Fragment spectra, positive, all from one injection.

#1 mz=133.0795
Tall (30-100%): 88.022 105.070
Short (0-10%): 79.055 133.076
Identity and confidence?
C5H13N2S+; most likely C5H12N2S as [M+H]+. No structure assigned. Retention 9.6 min.
Fragment ions: 88.022 = C3H6NS+ (loss of C2H7N)
Possible structures for C5H12N2S [M+H]+ (probability): Tetramethylthiourea, CN(C)C(=S)N(C)C: 21%; N,N'-Diethylthiourea, CCNC(=S)NCC: 13%; not listed: 66%

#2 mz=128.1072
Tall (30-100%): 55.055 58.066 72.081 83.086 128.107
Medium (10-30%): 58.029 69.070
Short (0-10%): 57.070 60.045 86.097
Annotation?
Composition C7H14NO+; not identified further. Retention 9.7 min.
Fragment ions: 55.055 = C4H7+ (loss of C3H7NO); 57.070 = C4H9+ (loss of C3H5NO); 58.029 = C2H4NO+ (loss of C5H10); 58.066 = C3H8N+ (loss of C4H6O); 60.045 = C2H6NO+ (loss of C5H8); 69.070 = C5H9+ (loss of C2H5NO); 72.081 = C4H10N+ (loss of C3H4O); 83.086 = C6H11+ (loss of CH3NO); 86.097 = C5H12N+ (loss of C2H2O); 128.107 = C7H14NO+ (precursor)

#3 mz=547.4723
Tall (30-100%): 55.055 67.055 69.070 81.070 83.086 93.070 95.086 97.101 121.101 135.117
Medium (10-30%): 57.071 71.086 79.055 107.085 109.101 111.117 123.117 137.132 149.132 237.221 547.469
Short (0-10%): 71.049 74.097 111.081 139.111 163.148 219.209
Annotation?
C35H63O4+; most likely C35H64O5 as [M+H-H2O]+. No structure assigned. Class: Glycerolipids. Retention 9.7 min.
Fragment ions: 55.055 = C4H7+; 57.071 = C4H9+; 67.055 = C5H7+; 69.070 = C5H9+; 71.049 = C4H7O+; 71.086 = C5H11+; 79.055 = C6H7+; 81.070 = C6H9+; 83.086 = C6H11+; 93.070 = C7H9+; 95.086 = C7H11+; 97.101 = C7H13+; 107.085 = C8H11+; 109.101 = C8H13+; 111.081 = C7H11O+; 111.117 = C8H15+; 121.101 = C9H13+; 123.117 = C9H15+; 135.117 = C10H15+; 137.132 = C10H17+; 139.111 = C9H15O+; 149.132 = C11H17+; 163.148 = C12H19+; 547.469 = C35H63O4+ (precursor)

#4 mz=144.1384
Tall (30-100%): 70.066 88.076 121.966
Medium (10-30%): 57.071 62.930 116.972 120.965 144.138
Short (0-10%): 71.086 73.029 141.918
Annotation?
C8H18NO+; most likely C8H17NO as [M+H]+. No structure assigned. Retention 9.7 min.
Fragment ions: 57.071 = C4H9+ (loss of C4H9NO); 70.066 = C4H8N+ (loss of C4H10O); 71.086 = C5H11+ (loss of C3H7NO); 88.076 = C4H10NO+ (loss of C4H8); 144.138 = C8H18NO+ (precursor)

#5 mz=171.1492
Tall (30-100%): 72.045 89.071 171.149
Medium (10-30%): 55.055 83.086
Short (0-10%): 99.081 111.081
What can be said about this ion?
C9H19N2O+; most likely C9H18N2O as [M+H]+. No structure assigned. Retention 9.7 min.
Fragment ions: 55.055 = C4H7+; 72.045 = C3H6NO+ (loss of C6H13N); 83.086 = C6H11+ (loss of C3H8N2O); 89.071 = C3H9N2O+ (loss of C6H10); 99.081 = C6H11O+ (loss of C3H8N2); 171.149 = C9H19N2O+ (precursor)
Possible structures for C9H18N2O [M+H]+ (probability): 3-Cyclohexyl-1,1-dimethylurea, CN(C)C(=O)NC1CCCCC1: 28%; not listed: 72%

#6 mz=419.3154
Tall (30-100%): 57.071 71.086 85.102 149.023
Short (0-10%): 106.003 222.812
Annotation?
C26H43O4+ fits the precursor and fragments; [M+H]+ of C26H42O4. Structure not assigned. Retention 9.7 min.
Fragment ions: 57.071 = C4H9+; 71.086 = C5H11+; 85.102 = C6H13+; 149.023 = C8H5O3+

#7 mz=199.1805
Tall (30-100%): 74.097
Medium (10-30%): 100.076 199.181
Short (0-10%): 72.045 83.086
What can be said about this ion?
C11H23N2O+; most likely C11H22N2O as [M+H]+. No structure assigned. Class: Organic carbonic acids and derivatives. Retention 9.7 min.
Fragment ions: 72.045 = C3H6NO+; 74.097 = C4H12N+; 83.086 = C6H11+; 100.076 = C5H10NO+ (loss of C6H13N); 199.181 = C11H23N2O+ (precursor)
Possible structures for C11H22N2O [M+H]+ (probability): 3-cyclohexyl-1,1-diethylurea, CCN(CC)C(=O)NC1CCCCC1: 20%; not listed: 80%

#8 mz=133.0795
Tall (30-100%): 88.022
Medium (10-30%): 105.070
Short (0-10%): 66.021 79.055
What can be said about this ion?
C5H13N2S+; most likely C5H12N2S as [M+H]+. No structure assigned. Retention 9.7 min.
Fragment ions: 88.022 = C3H6NS+ (loss of C2H7N)
Possible structures for C5H12N2S [M+H]+ (probability): Tetramethylthiourea, CN(C)C(=S)N(C)C: 21%; N,N'-Diethylthiourea, CCNC(=S)NCC: 13%; not listed: 66%

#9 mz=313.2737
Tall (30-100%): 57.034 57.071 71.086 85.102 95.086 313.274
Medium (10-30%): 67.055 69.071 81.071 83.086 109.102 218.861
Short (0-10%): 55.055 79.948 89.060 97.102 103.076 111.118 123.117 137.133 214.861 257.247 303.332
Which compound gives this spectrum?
Composition C19H37O3+; not identified further. Class: Glycerolipids. Retention 9.8 min.
Fragment ions: 55.055 = C4H7+; 57.034 = C3H5O+; 57.071 = C4H9+; 67.055 = C5H7+; 69.071 = C5H9+; 71.086 = C5H11+; 81.071 = C6H9+; 83.086 = C6H11+; 85.102 = C6H13+; 95.086 = C7H11+; 97.102 = C7H13+; 103.076 = C5H11O2+; 109.102 = C8H13+; 123.117 = C9H15+; 257.247 = C16H33O2+ (loss of C3H4O); 313.274 = C19H37O3+ (precursor)

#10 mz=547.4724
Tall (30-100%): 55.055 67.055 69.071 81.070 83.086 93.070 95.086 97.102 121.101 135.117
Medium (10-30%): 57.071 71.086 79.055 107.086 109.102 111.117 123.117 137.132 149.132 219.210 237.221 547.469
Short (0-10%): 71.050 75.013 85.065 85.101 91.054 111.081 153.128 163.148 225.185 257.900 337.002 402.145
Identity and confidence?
C35H63O4+; most likely C35H64O5 as [M+H-H2O]+. No structure assigned. Class: Glycerolipids. Retention 9.8 min.
Fragment ions: 55.055 = C4H7+; 57.071 = C4H9+; 67.055 = C5H7+; 69.071 = C5H9+; 71.050 = C4H7O+; 71.086 = C5H11+; 79.055 = C6H7+; 81.070 = C6H9+; 83.086 = C6H11+; 85.101 = C6H13+; 91.054 = C7H7+; 93.070 = C7H9+; 95.086 = C7H11+; 97.102 = C7H13+; 107.086 = C8H11+; 109.102 = C8H13+; 111.117 = C8H15+; 121.101 = C9H13+; 123.117 = C9H15+; 135.117 = C10H15+; 137.132 = C10H17+; 149.132 = C11H17+; 153.128 = C10H17O+; 163.148 = C12H19+; 219.210 = C16H27+; 225.185 = C14H25O2+; 547.469 = C35H63O4+ (precursor)

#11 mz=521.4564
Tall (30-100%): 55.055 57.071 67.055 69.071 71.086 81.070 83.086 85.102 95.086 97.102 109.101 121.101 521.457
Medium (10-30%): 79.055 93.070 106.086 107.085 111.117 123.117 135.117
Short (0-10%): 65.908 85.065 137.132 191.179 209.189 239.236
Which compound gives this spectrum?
C33H61O4+; most likely C33H62O5 as [M+H-H2O]+. No structure assigned. Retention 9.8 min.
Fragment ions: 55.055 = C4H7+; 57.071 = C4H9+; 67.055 = C5H7+; 69.071 = C5H9+; 71.086 = C5H11+; 79.055 = C6H7+; 81.070 = C6H9+; 83.086 = C6H11+; 85.065 = C5H9O+; 85.102 = C6H13+; 93.070 = C7H9+; 95.086 = C7H11+; 97.102 = C7H13+; 107.085 = C8H11+; 109.101 = C8H13+; 111.117 = C8H15+; 121.101 = C9H13+; 123.117 = C9H15+; 135.117 = C10H15+; 137.132 = C10H17+; 191.179 = C14H23+; 521.457 = C33H61O4+ (precursor)

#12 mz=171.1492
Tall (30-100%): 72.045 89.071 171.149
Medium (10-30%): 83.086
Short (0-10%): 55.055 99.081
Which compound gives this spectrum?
C9H19N2O+; most likely C9H18N2O as [M+H]+. No structure assigned. Retention 9.8 min.
Fragment ions: 55.055 = C4H7+; 72.045 = C3H6NO+ (loss of C6H13N); 83.086 = C6H11+ (loss of C3H8N2O); 89.071 = C3H9N2O+ (loss of C6H10); 171.149 = C9H19N2O+ (precursor)
Possible structures for C9H18N2O [M+H]+ (probability): 3-Cyclohexyl-1,1-dimethylurea, CN(C)C(=O)NC1CCCCC1: 28%; not listed: 72%

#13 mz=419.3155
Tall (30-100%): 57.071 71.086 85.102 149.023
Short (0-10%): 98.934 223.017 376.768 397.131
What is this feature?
C26H43O4+ fits the precursor and fragments; [M+H]+ of C26H42O4. Structure not assigned. Retention 9.8 min.
Fragment ions: 57.071 = C4H9+; 71.086 = C5H11+; 85.102 = C6H13+; 149.023 = C8H5O3+

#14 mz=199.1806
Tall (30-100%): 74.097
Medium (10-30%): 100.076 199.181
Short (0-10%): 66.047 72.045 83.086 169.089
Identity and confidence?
C11H23N2O+; most likely C11H22N2O as [M+H]+. No structure assigned. Class: Organic carbonic acids and derivatives. Retention 9.8 min.
Fragment ions: 72.045 = C3H6NO+; 74.097 = C4H12N+; 83.086 = C6H11+; 100.076 = C5H10NO+ (loss of C6H13N); 199.181 = C11H23N2O+ (precursor)
Possible structures for C11H22N2O [M+H]+ (probability): 3-cyclohexyl-1,1-diethylurea, CCN(CC)C(=O)NC1CCCCC1: 20%; not listed: 80%

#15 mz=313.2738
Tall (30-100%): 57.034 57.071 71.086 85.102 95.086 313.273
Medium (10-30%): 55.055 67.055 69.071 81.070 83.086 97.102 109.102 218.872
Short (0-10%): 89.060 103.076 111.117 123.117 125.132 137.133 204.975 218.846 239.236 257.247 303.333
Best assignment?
Composition C19H37O3+; not identified further. Retention 9.8 min.
Fragment ions: 55.055 = C4H7+; 57.034 = C3H5O+; 57.071 = C4H9+; 67.055 = C5H7+; 69.071 = C5H9+; 71.086 = C5H11+; 81.070 = C6H9+; 83.086 = C6H11+; 85.102 = C6H13+; 95.086 = C7H11+; 97.102 = C7H13+; 103.076 = C5H11O2+; 109.102 = C8H13+; 123.117 = C9H15+; 313.273 = C19H37O3+ (precursor)

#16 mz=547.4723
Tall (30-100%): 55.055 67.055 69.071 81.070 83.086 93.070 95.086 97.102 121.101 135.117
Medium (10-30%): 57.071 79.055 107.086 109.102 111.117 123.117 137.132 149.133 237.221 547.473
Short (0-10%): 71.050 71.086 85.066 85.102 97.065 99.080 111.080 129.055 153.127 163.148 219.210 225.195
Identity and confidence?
C35H63O4+; most likely C35H64O5 as [M+H-H2O]+. No structure assigned. Retention 9.8 min.
Fragment ions: 55.055 = C4H7+; 57.071 = C4H9+; 67.055 = C5H7+; 69.071 = C5H9+; 71.086 = C5H11+; 79.055 = C6H7+; 81.070 = C6H9+; 83.086 = C6H11+; 85.066 = C5H9O+; 85.102 = C6H13+; 93.070 = C7H9+; 95.086 = C7H11+; 97.065 = C6H9O+; 97.102 = C7H13+; 107.086 = C8H11+; 109.102 = C8H13+; 111.080 = C7H11O+; 111.117 = C8H15+; 121.101 = C9H13+; 123.117 = C9H15+; 135.117 = C10H15+; 137.132 = C10H17+; 149.133 = C11H17+; 153.127 = C10H17O+; 163.148 = C12H19+; 237.221 = C16H29O+; 547.473 = C35H63O4+ (precursor)

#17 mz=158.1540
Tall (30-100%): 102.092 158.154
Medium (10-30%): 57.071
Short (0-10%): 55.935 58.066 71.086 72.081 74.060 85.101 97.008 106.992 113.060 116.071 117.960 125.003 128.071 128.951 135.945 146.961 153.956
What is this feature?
Composition C9H20NO+; not identified further. Retention 9.9 min.
Fragment ions: 57.071 = C4H9+; 71.086 = C5H11+ (loss of C4H9NO); 72.081 = C4H10N+ (loss of C5H10O); 74.060 = C3H8NO+ (loss of C6H12); 102.092 = C5H12NO+ (loss of C4H8); 158.154 = C9H20NO+ (precursor)

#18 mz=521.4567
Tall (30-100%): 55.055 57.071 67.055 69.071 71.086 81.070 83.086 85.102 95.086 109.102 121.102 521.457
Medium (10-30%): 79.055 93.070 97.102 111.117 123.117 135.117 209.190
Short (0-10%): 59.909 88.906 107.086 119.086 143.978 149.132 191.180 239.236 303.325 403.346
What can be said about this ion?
C33H61O4+; most likely C33H62O5 as [M+H-H2O]+. No structure assigned. Class: Glycerolipids. Retention 9.9 min.
Fragment ions: 55.055 = C4H7+; 57.071 = C4H9+; 67.055 = C5H7+; 69.071 = C5H9+; 71.086 = C5H11+; 79.055 = C6H7+; 81.070 = C6H9+; 83.086 = C6H11+; 85.102 = C6H13+; 93.070 = C7H9+; 95.086 = C7H11+; 97.102 = C7H13+; 107.086 = C8H11+; 109.102 = C8H13+; 111.117 = C8H15+; 119.086 = C9H11+; 121.102 = C9H13+; 123.117 = C9H15+; 135.117 = C10H15+; 149.132 = C11H17+; 191.180 = C14H23+; 209.190 = C14H25O+; 521.457 = C33H61O4+ (precursor)

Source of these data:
Instrument: Q Exactive HF
Preparation in this study: Cells extracted with 20% or 80% methanol; LC-MS/MS on a Q Exactive HF.
Run type: medium control
Extract: 80% methanol
Medium: BG11
Study: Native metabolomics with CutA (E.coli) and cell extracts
